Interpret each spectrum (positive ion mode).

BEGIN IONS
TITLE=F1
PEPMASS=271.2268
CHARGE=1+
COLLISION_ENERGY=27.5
55.0551 62 C4H7+
67.0551 58 C5H7+
69.0707 100 C5H9+
81.0706 85 C6H9+ loss of C10H22O3
83.0862 56 C6H11+ loss of C10H20O3
95.0861 75 C7H11+ loss of C9H20O3
97.1018 62 C7H13+ loss of C9H18O3
109.1015 45 C8H13+ loss of C8H18O3
217.1953 45 C16H25+ loss of 3 H2O
235.2057 43 C16H27O+ loss of 2 H2O
END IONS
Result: Composition C16H31O3+; not identified further. (p = 1.00).

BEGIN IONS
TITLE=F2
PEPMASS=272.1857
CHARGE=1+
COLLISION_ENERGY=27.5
68.9979 7 C3HO2+
85.1018 5 C6H13+ loss of C8H13NO4
107.0858 3
125.0965 8 C8H13O+ loss of C6H13NO3
153.0911 46 C9H13O2+ loss of C5H13NO2
195.1018 100 C11H15O3+ loss of C3H11NO
227.1277 10 C12H19O4+ loss of C2H7N
END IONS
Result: C14H26NO4+; most likely C14H22O4 as [M+NH4]+. No structure assigned. (p = 0.79).

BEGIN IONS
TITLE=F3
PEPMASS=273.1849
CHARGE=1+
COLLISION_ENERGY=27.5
105.0704 22 C8H9+ loss of C10H16O2
119.0859 25 C9H11+ loss of C9H14O2
143.0856 23 C11H11+ loss of C7H14O2
157.1013 27 C12H13+ loss of C6H12O2
171.1168 23 C13H15+ loss of C5H10O2
197.1326 33 C15H17+ loss of C3H8O2
211.1481 26 C16H19+ loss of C2H6O2
213.1638 24 C16H21+ loss of C2H4O2
255.1744 71 C18H23O+ loss of H2O
273.1850 100 C18H25O2+ precursor
END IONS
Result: Composition C18H25O2+; not identified further. (p = 0.99).

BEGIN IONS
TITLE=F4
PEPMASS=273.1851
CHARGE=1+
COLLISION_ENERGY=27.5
105.0703 23 C8H9+ loss of C10H16O2
109.0652 18 C7H9O+ loss of C11H16O
119.0859 19 C9H11+ loss of C9H14O2
157.1014 20 C12H13+ loss of C6H12O2
169.1013 17 C13H13+ loss of C5H12O2
171.1169 22 C13H15+ loss of C5H10O2
197.1327 33 C15H17+ loss of C3H8O2
213.1638 22 C16H21+ loss of C2H4O2
255.1745 50 C18H23O+ loss of H2O
273.1850 100 C18H25O2+ precursor
END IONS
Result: Composition C18H25O2+; not identified further. (p = 1.00).

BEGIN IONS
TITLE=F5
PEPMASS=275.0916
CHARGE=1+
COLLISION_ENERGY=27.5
103.0546 4 C8H7+ loss of C7H8O5
107.0496 49 C7H7O+ hydroxybenzyl
111.0445 2 C6H7O2+ loss of C9H8O3
121.0651 4 C8H9O+ loss of C7H6O4
139.0391 100 C7H7O3+ loss of C8H8O2
145.0649 8 C10H9O+ loss of C5H6O4
149.0599 27 C9H9O2+ loss of C6H6O3
173.0599 2 C11H9O2+ loss of C4H6O3
191.0704 8 C11H11O3+ loss of C4H4O2
275.0915 8 C15H15O5+ precursor
END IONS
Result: [M+H]+ of Afzelechin (C15H14O5); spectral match. Oc1ccc(C2Oc3cc(O)cc(O)c3CC2O)cc1.

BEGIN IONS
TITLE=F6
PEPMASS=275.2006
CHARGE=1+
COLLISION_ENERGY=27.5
69.0707 8 C5H9+
93.0705 7 C7H9+ loss of C11H18O2
95.0860 4 C7H11+ loss of C11H16O2
111.0809 24 C7H11O+ loss of C11H16O
123.0807 14 C8H11O+ loss of C10H16O
135.0806 16 C9H11O+ loss of C9H16O
176.1196 4
181.1224 16 C11H17O2+ loss of C7H10
191.1432 100 C13H19O+ loss of C5H8O
275.2008 40 C18H27O2+ precursor
END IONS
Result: Composition C18H27O2+; not identified further. (p = 1.00).

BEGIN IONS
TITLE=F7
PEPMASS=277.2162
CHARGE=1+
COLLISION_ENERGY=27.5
67.0551 31 C5H7+
79.0549 71 C6H7+ loss of C12H22O2
81.0706 35 C6H9+ loss of C12H20O2
91.0548 30 C7H7+ loss of C11H22O2
93.0705 100 C7H9+ loss of C11H20O2
95.0861 23 C7H11+ loss of C11H18O2
107.0860 46 C8H11+ loss of C10H18O2
121.1015 43 C9H13+ loss of C9H16O2
135.1170 45 C10H15+ loss of C8H14O2
277.2165 69 C18H29O2+ precursor
END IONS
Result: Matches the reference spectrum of FA 18:3;O: C18H30O3, ion [M+H-H2O]+. The places of the oxygens and of any double bond are not determined.

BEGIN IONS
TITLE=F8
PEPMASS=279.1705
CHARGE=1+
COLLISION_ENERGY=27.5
57.0708 8 C4H9+
86.0971 100 C5H12N+ loss of C10H11NO3
120.0810 41 C8H10N+ loss of C7H13NO3
121.0288 2
149.0235 55 C8H5O3+ loss of C7H18N2
166.0864 10 C9H12NO2+ loss of C6H11NO
279.1707 8 C15H23N2O3+ precursor
END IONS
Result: C15H23N2O3+; most likely C15H22N2O3 as [M+H]+. No structure assigned. Likely class: Carboxylic acids and derivatives. (p = 0.98).
Chance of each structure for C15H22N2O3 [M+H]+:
H-Ile-Phe, CCC(C)C(N)C(=O)NC(Cc1ccccc1)C(=O)O: 0.17
H-Leu-Phe-OH, CC(C)CC(N)C(=O)NC(Cc1ccccc1)C(=O)O: 0.06
other: 0.77

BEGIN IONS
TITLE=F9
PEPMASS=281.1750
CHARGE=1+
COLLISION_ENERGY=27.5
67.0551 89 C5H7+
79.0550 100 C6H7+
81.0706 63 C6H9+
83.0499 36 C5H7O+ loss of C11H18O3
91.0548 70 C7H7+ loss of C9H18O4
93.0705 79 C7H9+ loss of C9H16O4
95.0861 42 C7H11+ loss of C9H14O4
105.0704 54 C8H9+ loss of C8H16O4
147.1170 43 C11H15+ loss of C5H10O4
281.1749 68 C16H25O4+ precursor
END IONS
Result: Composition C16H25O4+; not identified further. (p = 1.00).

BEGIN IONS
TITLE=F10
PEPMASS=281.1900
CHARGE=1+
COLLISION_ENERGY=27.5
91.0548 15 C7H7+ loss of C13H18O
105.0704 27 C8H9+ loss of C12H16O
119.0859 28 C9H11+ loss of C11H14O
133.1013 18 C10H13+ loss of C10H12O
143.0856 22 C11H11+ loss of C9H14O
159.0806 14 C11H11O+ loss of C9H14
161.0963 18 C11H13O+ loss of C9H12
171.1171 14 C13H15+ loss of C7H10O
263.1806 17 C20H23+ loss of H2O
281.1905 100 C20H25O+ precursor
END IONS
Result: Composition C20H25O+; not identified further. (p = 1.00).

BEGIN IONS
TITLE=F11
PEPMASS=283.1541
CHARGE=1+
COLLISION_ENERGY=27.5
69.0343 22 C4H5O+
93.0705 40 C7H9+ loss of C8H14O5
95.0861 26 C7H11+ loss of C8H12O5
97.0653 19 C6H9O+ loss of C9H14O4
111.0808 20 C7H11O+ loss of C8H12O4
124.1124 19
195.1382 50 C12H19O2+ loss of C3H4O3
241.1434 100 C13H21O4+ loss of C2H2O
265.1912 22
283.1543 27 C15H23O5+ precursor
END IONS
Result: Composition C15H23O5+; not identified further. (p = 1.00).
Chance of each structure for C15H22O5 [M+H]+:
artemisinin, CC1CCC2C(C)C(=O)OC3OC4(C)CCC1C32OO4: 0.27
3,4-dimethyl-5-carboxyethyl-2-furanhexanoic acid, Cc1c(CCCCCC(=O)O)oc(CCC(=O)O)c1C: 0.03
other: 0.70

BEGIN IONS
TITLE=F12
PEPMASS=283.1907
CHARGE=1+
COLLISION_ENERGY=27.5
93.0705 20 C7H9+ loss of C9H18O4
123.0808 26 C8H11O+ loss of C8H16O3
151.0755 100 C9H11O2+ loss of C7H16O2
189.1277 18 C13H17O+ loss of C3H10O3
195.1382 18 C12H19O2+ loss of C4H8O2
207.1381 40 C13H19O2+ loss of C3H8O2
241.1434 28 C13H21O4+ loss of C3H6
251.1643 56 C15H23O3+ loss of CH4O
265.1801 25 C16H25O3+ loss of H2O
283.1904 34 C16H27O4+ precursor
END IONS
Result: Composition C16H27O4+; not identified further. (p = 0.97).

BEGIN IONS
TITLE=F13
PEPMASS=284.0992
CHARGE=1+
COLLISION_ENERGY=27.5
110.0353 2
135.0303 6 C5H3N4O+ loss of C5H11NO4
152.0569 100 C5H6N5O+ loss of C5H8O4
153.0410 4 C5H5N4O2+ loss of C5H9NO3
END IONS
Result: C10H14N5O5+; most likely C10H13N5O5 as [M+H]+. No structure assigned. (p = 1.00).
Chance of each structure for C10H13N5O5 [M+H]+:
Guanosine, Nc1nc2c(ncn2C2OC(CO)C(O)C2O)c(=O)[nH]1: 0.43
other: 0.57

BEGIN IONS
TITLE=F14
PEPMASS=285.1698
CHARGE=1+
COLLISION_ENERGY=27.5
81.0706 53 C6H9+
93.0705 43 C7H9+ loss of C8H16O5
105.0704 48 C8H9+ loss of C7H16O5
107.0861 39 C8H11+ loss of C7H14O5
119.0861 41 C9H11+ loss of C6H14O5
147.1169 100 C11H15+ loss of C4H10O5
165.1277 72 C11H17O+ loss of C4H8O4
175.1119 40 C12H15O+ loss of C3H10O4
193.1226 81 C12H17O2+ loss of C3H8O3
235.1330 61 C14H19O3+ loss of CH6O2
END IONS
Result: C15H25O5+; most likely C15H24O5 as [M+H]+. No structure assigned. (p = 0.80).

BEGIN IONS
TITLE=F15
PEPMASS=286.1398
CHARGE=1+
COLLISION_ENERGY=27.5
70.0660 100 C4H8N+
84.0451 3
106.0662 3
112.0761 94 C6H10NO+ loss of C6H10N2O4
123.0445 3
124.0761 4
140.0707 66 C7H10NO2+ loss of C5H10N2O3
157.0971 5 C7H13N2O2+ loss of C5H7NO3
185.0923 14 C8H13N2O3+ loss of C4H7NO2
286.1396 11 C12H20N3O5+ precursor
END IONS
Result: C12H20N3O5+; most likely C12H19N3O5 as [M+H]+. No structure assigned. (p = 0.98).
Chance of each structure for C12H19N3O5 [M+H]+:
CC(=O)N1CCCC1C(=O)NC(CCC(N)=O)C(=O)O (in silico): 0.15
other: 0.85

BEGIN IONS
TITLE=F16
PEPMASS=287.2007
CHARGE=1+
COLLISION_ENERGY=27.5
69.0708 9 C5H9+
95.0862 14 C7H11+ loss of C12H16O2
105.0704 7 C8H9+ loss of C11H18O2
107.0860 12 C8H11+ loss of C11H16O2
123.0807 16 C8H11O+ loss of C11H16O
135.0807 13 C9H11O+ loss of C10H16O
135.1170 7 C10H15+ loss of C9H12O2
181.1224 9 C11H17O2+ loss of C8H10
191.1433 25 C13H19O+ loss of C6H8O
287.2008 100 C19H27O2+ precursor
END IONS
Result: Composition C19H27O2+; not identified further. (p = 1.00).

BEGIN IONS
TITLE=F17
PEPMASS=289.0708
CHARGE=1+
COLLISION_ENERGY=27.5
93.0341 11 C6H5O+ loss of C9H8O5
111.0445 23 C6H7O2+ loss of C9H6O4
123.0443 80 C7H7O2+ loss of C8H6O4
127.0393 35 C6H7O3+ loss of C9H6O3
135.0442 100 C8H7O2+ loss of C7H6O4
139.0391 54 C7H7O3+ loss of C8H6O3
151.0391 20 C8H7O3+ loss of C7H6O3
163.0391 25 C9H7O3+ loss of C6H6O3
271.0602 10 C15H11O5+ loss of H2O
289.0707 17 C15H13O6+ precursor
END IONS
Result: C15H13O6+; most likely C15H12O6 as [M+H]+. No structure assigned. (p = 0.95).
Chance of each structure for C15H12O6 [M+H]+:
2-(3,4-dihydroxyphenyl)-2H-chromene-3,5,7-triol, OC1=Cc2c(O)cc(O)cc2OC1c1ccc(O)c(O)c1: 0.12
Oc1ccc2c(c1)OC1c3c(O)cc(O)cc3OC2C1O: 0.06
2-(2,6-dihydroxyphenyl)-5,7-dihydroxy-4H-chromen-3-one, O=C1Cc2c(O)cc(O)cc2OC1c1c(O)cccc1O: 0.05
other: 0.77

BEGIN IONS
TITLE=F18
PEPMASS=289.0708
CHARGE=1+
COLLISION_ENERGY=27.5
93.0341 11 C6H5O+ loss of C9H8O5
111.0445 23 C6H7O2+ loss of C9H6O4
123.0443 80 C7H7O2+ loss of C8H6O4
127.0393 35 C6H7O3+ loss of C9H6O3
135.0442 100 C8H7O2+ loss of C7H6O4
139.0391 54 C7H7O3+ loss of C8H6O3
151.0391 20 C8H7O3+ loss of C7H6O3
163.0391 25 C9H7O3+ loss of C6H6O3
271.0602 10 C15H11O5+ loss of H2O
289.0707 17 C15H13O6+ precursor
END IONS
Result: C15H13O6+; most likely C15H12O6 as [M+H]+. No structure assigned. (p = 0.95).
Chance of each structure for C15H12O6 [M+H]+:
2-(3,4-dihydroxyphenyl)-2H-chromene-3,5,7-triol, OC1=Cc2c(O)cc(O)cc2OC1c1ccc(O)c(O)c1: 0.12
Oc1ccc2c(c1)OC1c3c(O)cc(O)cc3OC2C1O: 0.06
2-(2,6-dihydroxyphenyl)-5,7-dihydroxy-4H-chromen-3-one, O=C1Cc2c(O)cc(O)cc2OC1c1c(O)cccc1O: 0.05
other: 0.77

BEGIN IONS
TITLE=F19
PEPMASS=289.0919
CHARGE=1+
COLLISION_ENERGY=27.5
69.0343 25 C4H5O+
81.0342 28 C5H5O+
85.0291 42 C4H5O2+
97.0290 26 C5H5O2+ loss of C7H12O6
99.0446 50 C5H7O2+ loss of C7H10O6
103.0394 42 C4H7O3+ loss of C8H10O5
109.0288 27 C6H5O2+ loss of C6H12O6
127.0392 100 C6H7O3+ loss of C6H10O5
157.0761 37
271.0714 28
END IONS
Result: Composition C12H17O8+; not identified further. (p = 1.00).

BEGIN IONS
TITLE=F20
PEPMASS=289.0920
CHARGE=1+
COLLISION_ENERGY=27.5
85.0292 5 C4H5O2+
127.0393 100 C6H7O3+ loss of C6H10O5
END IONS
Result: Composition C12H17O8+; not identified further. (p = 1.00).

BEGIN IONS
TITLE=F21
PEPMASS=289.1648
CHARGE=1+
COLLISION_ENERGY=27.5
81.0706 47 C6H9+
93.0705 53 C7H9+ loss of C7H16O6
105.0704 35 C8H9+ loss of C6H16O6
121.0651 87 C8H9O+ loss of C6H16O5
147.1169 45 C11H15+ loss of C3H10O6
175.1120 35 C12H15O+ loss of C2H10O5
193.1224 33 C12H17O2+ loss of C2H8O4
217.1224 100 C14H17O2+ loss of H8O4
235.1331 91 C14H19O3+ loss of 3 H2O
253.1435 51 C14H21O4+ loss of 2 H2O
END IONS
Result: C14H25O6+; most likely C14H24O6 as [M+H]+. No structure assigned. (p = 0.98).
Chance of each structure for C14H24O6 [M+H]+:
3,10-dihydroxy-4,9-dimethyldodec-6-enedioic acid, CC(CC=CCC(C)C(O)CC(=O)O)C(O)CC(=O)O: 0.30
other: 0.70

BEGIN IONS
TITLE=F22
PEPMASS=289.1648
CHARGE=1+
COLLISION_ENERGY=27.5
81.0706 44 C6H9+
93.0705 59 C7H9+ loss of C7H16O6
97.0654 33 C6H9O+ loss of C8H16O5
105.0704 33 C8H9+ loss of C6H16O6
121.0651 82 C8H9O+ loss of C6H16O5
147.1169 50 C11H15+ loss of C3H10O6
193.1226 33 C12H17O2+ loss of C2H8O4
217.1225 100 C14H17O2+ loss of H8O4
235.1330 96 C14H19O3+ loss of 3 H2O
253.1436 55 C14H21O4+ loss of 2 H2O
END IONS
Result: C14H25O6+; most likely C14H24O6 as [M+H]+. No structure assigned. (p = 0.97).
Chance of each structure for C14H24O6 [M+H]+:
3,10-dihydroxy-4,9-dimethyldodec-6-enedioic acid, CC(CC=CCC(C)C(O)CC(=O)O)C(O)CC(=O)O: 0.30
other: 0.70

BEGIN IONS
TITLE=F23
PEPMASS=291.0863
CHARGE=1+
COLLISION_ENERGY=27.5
111.0445 3 C6H7O2+ loss of C9H8O4
119.0494 5 C8H7O+ loss of C7H8O5
123.0443 64 C7H7O2+ loss of C8H8O4
139.0390 100 C7H7O3+ loss of C8H8O3
147.0441 20 C9H7O2+ loss of C6H8O4
151.0391 3 C8H7O3+ loss of C7H8O3
161.0599 6 C10H9O2+ loss of C5H6O4
165.0548 17 C9H9O3+ loss of C6H6O3
207.0652 7 C11H11O4+ loss of C4H4O2
291.0863 9 C15H15O6+ precursor
END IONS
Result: epicatechin, C15H14O6, [M+H]+, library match (level 2). SMILES Oc1cc(O)c2c(c1)OC(c1ccc(O)c(O)c1)C(O)C2 The isomer 3`,4,4`,5,7-Pentahydroxyflavan (Oc1cc(O)c2c(c1)OC(c1ccc(O)c(O)c1)CC2O) fits about as well.

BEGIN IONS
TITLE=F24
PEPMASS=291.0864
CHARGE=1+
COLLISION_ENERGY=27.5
85.0290 3
111.0444 3 C6H7O2+ loss of C9H8O4
119.0495 5 C8H7O+ loss of C7H8O5
123.0443 62 C7H7O2+ loss of C8H8O4
139.0390 100 C7H7O3+ loss of C8H8O3
147.0441 20 C9H7O2+ loss of C6H8O4
161.0598 9 C10H9O2+ loss of C5H6O4
165.0548 15 C9H9O3+ loss of C6H6O3
207.0654 7 C11H11O4+ loss of C4H4O2
291.0862 9 C15H15O6+ precursor
END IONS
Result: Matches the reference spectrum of epicatechin. Formula C15H14O6, ion [M+H]+, structure Oc1cc(O)c2c(c1)OC(c1ccc(O)c(O)c1)C(O)C2. The spectrum does not separate it from 3`,4,4`,5,7-Pentahydroxyflavan (Oc1cc(O)c2c(c1)OC(c1ccc(O)c(O)c1)CC2O).

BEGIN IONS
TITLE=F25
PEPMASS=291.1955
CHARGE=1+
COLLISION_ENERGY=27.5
79.0550 45 C6H7+
81.0706 44 C6H9+
91.0548 26 C7H7+
93.0704 22 C7H9+ loss of C11H18O3
95.0497 26 C6H7O+ loss of C12H20O2
119.0859 37 C9H11+ loss of C9H16O3
121.0651 24 C8H9O+ loss of C10H18O2
147.0804 21 C10H11O+ loss of C8H16O2
273.1849 33 C18H25O2+ loss of H2O
291.1956 100 C18H27O3+ precursor
END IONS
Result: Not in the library, but it fragments like FA 18:4;O offset by -2.0157 = -H2. So [M+H]+ of C18H26O3. Probably two fewer hydrogens (one more ring or double bond); the site is not known. The scaffold is a hypothesis.

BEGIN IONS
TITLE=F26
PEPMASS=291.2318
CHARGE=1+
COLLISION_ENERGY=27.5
67.0551 38 C5H7+
79.0550 78 C6H7+
81.0706 52 C6H9+
91.0549 29 C7H7+
93.0705 100 C7H9+ loss of C12H22O2
107.0860 63 C8H11+ loss of C11H20O2
121.1015 43 C9H13+ loss of C10H18O2
135.1170 57 C10H15+ loss of C9H16O2
149.1326 32 C11H17+ loss of C8H14O2
291.2318 74 C19H31O2+ precursor
END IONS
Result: Composition C19H31O2+; not identified further. (p = 1.00).

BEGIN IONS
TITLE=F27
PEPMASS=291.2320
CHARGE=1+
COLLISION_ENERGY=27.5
67.0552 31 C5H7+
79.0550 70 C6H7+
81.0707 45 C6H9+
91.0549 31 C7H7+
93.0706 100 C7H9+ loss of C12H22O2
107.0860 55 C8H11+ loss of C11H20O2
121.1015 49 C9H13+ loss of C10H18O2
135.1171 52 C10H15+ loss of C9H16O2
149.1328 33 C11H17+ loss of C8H14O2
291.2323 81 C19H31O2+ precursor
END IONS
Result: Composition C19H31O2+; not identified further. Likely class: Fatty Acyls. (p = 1.00).

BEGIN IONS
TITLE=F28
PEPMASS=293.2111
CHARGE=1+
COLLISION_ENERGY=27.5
67.0537 17 C5H7+
69.0693 14 C5H9+
81.0691 21 C6H9+
91.0534 13
93.0689 16
95.0846 15
105.0688 17
133.1013 13 C10H13+ loss of C8H16O3
275.2007 100 C18H27O2+ loss of H2O
293.2113 33 C18H29O3+ precursor
END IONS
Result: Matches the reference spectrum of FA 18:2;O3: C18H32O5, ion [M+H-2H2O]+. The places of the oxygens and of any double bond are not determined.

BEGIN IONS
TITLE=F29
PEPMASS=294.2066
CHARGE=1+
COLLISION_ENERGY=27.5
94.0419 2
109.1016 3
122.0365 6
137.0598 100 C8H9O2+ loss of C9H19NO
141.1273 3
END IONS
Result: Composition C17H28NO3+; not identified further. (p = 1.00).

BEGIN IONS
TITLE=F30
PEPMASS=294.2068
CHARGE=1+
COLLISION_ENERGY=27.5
81.0707 3
122.0366 6
137.0598 100 C8H9O2+ loss of C9H19NO
170.1539 2
276.2037 2
END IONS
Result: Composition C17H28NO3+; not identified further. (p = 1.00).

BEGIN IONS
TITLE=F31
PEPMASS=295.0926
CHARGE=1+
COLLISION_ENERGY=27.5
70.0295 8 C3H4NO+
88.0399 37 C3H6NO2+
94.0657 41 C6H8N+
104.0347 11 C3H6NO3+ loss of C10H9NO3
120.0447 9 C7H6NO+ loss of C6H9NO5
146.0601 100 C9H8NO+ loss of C4H7NO5
174.0399 15 C6H8NO5+ loss of C7H7NO
174.0552 40 C10H8NO2+ loss of C3H7NO4
192.0657 7 C10H10NO3+ loss of C3H5NO3
202.0348 16 C7H8NO6+ loss of C6H7N
END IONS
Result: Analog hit: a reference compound | CC(=O)NC(CC(=O)c1ccccc1N)C(=O)O | [M+H]+ | delta +43.9898 | +CO2. Likely C13H14N2O6, observed as [M+H]+. Probably a carboxyl group added; the site is not known.

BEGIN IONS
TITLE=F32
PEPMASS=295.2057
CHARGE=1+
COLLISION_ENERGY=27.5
81.0706 43 C6H9+
91.0548 34 C7H7+
93.0705 54 C7H9+
105.0704 58 C8H9+ loss of C13H18O
119.0859 61 C9H11+ loss of C12H16O
133.1014 100 C10H13+ loss of C11H14O
145.1012 36 C11H13+ loss of C10H14O
171.1170 32 C13H15+ loss of C8H12O
173.1328 83 C13H17+ loss of C8H10O
295.2047 43 C21H27O+ precursor
END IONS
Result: Composition C21H27O+; not identified further. (p = 1.00).

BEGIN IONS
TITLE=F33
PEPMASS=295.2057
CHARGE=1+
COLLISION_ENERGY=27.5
81.0706 38 C6H9+
91.0549 35 C7H7+
93.0705 53 C7H9+
105.0704 60 C8H9+ loss of C13H18O
119.0858 66 C9H11+ loss of C12H16O
133.1014 100 C10H13+ loss of C11H14O
145.1014 45 C11H13+ loss of C10H14O
171.1171 37 C13H15+ loss of C8H12O
173.1328 92 C13H17+ loss of C8H10O
295.2058 49 C21H27O+ precursor
END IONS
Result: Composition C21H27O+; not identified further. (p = 1.00).

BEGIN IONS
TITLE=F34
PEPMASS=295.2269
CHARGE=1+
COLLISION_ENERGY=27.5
55.0552 43 C4H7+
67.0551 73 C5H7+
69.0708 34 C5H9+
79.0550 45 C6H7+
81.0706 67 C6H9+
93.0705 57 C7H9+
95.0862 43 C7H11+
107.0860 34 C8H11+ loss of C10H20O3
277.2163 100 C18H29O2+ loss of H2O
295.2268 60 C18H31O3+ precursor
END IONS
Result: Composition C18H31O3+; not identified further. (p = 1.00).

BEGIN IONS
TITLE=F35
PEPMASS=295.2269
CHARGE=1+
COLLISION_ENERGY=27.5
67.0551 85 C5H7+
69.0707 67 C5H9+
79.0549 52 C6H7+
81.0706 100 C6H9+
93.0705 83 C7H9+
95.0861 82 C7H11+
121.1014 79 C9H13+ loss of C9H18O3
135.1169 49 C10H15+ loss of C8H16O3
277.2163 100 C18H29O2+ loss of H2O
295.2272 54 C18H31O3+ precursor
END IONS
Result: Composition C18H31O3+; not identified further. (p = 1.00).

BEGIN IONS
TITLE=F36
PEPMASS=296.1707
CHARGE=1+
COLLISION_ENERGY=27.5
81.0704 7 C6H9+
84.0449 10
85.0291 5 C4H5O2+
99.0810 100 C6H11O+ loss of C6H15NO6
105.0339 4 C7H5O+ loss of C5H21NO6
117.0914 36 C6H13O2+ loss of C6H13NO5
148.0604 5
149.0233 9 C8H5O3+ loss of C4H21NO4
163.0391 6
186.0552 5
END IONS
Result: C12H26NO7+; most likely C12H22O7 as [M+NH4]+. No structure assigned. (p = 0.99).
Chance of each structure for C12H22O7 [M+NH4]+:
CC(=O)CCC(C)OC1OC(CO)C(O)C(O)C1O (in silico): 0.08
CCC(=O)CCCOC1OC(CO)C(O)C(O)C1O: 0.05
CC(=O)CCCCOC1OC(CO)C(O)C(O)C1O (in silico): 0.04
other: 0.83

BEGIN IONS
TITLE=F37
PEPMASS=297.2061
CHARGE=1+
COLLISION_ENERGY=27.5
93.0705 12 C7H9+
107.0860 16 C8H11+ loss of C9H18O4
115.0758 14 C6H11O2+ loss of C11H18O2
135.0807 25 C9H11O+ loss of C8H18O3
191.1432 70 C13H19O+ loss of C4H10O3
205.1588 14 C14H21O+ loss of C3H8O3
215.1433 13 C15H19O+ loss of C2H10O3
233.1539 100 C15H21O2+ loss of C2H8O2
265.1799 21 C16H25O3+ loss of CH4O
297.2072 46 C17H29O4+ precursor
END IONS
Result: Composition C17H29O4+; not identified further. (p = 0.99).

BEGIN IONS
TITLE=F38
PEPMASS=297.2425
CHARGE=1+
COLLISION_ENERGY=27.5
57.0708 30 C4H9+
67.0551 36 C5H7+
81.0706 34 C6H9+
85.1018 78 C6H13+
95.0861 31 C7H11+
113.0965 100 C7H13O+ loss of C11H20O2
133.1013 46 C10H13+ loss of C8H20O3
149.1326 39 C11H17+ loss of C7H16O3
233.1537 40
279.2318 87 C18H31O2+ loss of H2O
END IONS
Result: Composition C18H33O3+; not identified further. (p = 1.00).

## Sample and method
Organism listed for the study: Begonia cucullata
MS platform: Q Exactive
Dataset: Reference metabolome of Begonia cucullata, several tissues, redundant spectra removed
